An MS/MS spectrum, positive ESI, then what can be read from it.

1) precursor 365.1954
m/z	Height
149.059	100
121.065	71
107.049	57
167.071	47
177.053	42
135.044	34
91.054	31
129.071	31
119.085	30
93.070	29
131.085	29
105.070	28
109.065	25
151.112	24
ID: Ion C20H29O6+, likely [M+H]+ of C20H28O6; structure open. Estimated probability 0.82. RT = 5.3 min.
Peak formulas, by exact mass: 167.071 = C9H11O3+ (loss of C11H18O3) | 151.112 = C10H15O+ | 149.059 = C9H9O2+ | 135.044 = C8H7O2+ | 131.085 = C10H11+ | 129.071 = C10H9+ | 121.065 = C8H9O+ | 119.085 = C9H11+ | 109.065 = C7H9O+ | 107.049 = C7H7O+ | 105.070 = C8H9+ | 93.070 = C7H9+ | 91.054 = C7H7+

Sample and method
Organism: Gracilaria
MS platform: maXis
Preparation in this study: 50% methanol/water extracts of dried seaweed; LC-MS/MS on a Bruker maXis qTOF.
Extract: 50% methanol/water
Material: seaweed thallus
Data set: Macroalgae samples from Kona, HI
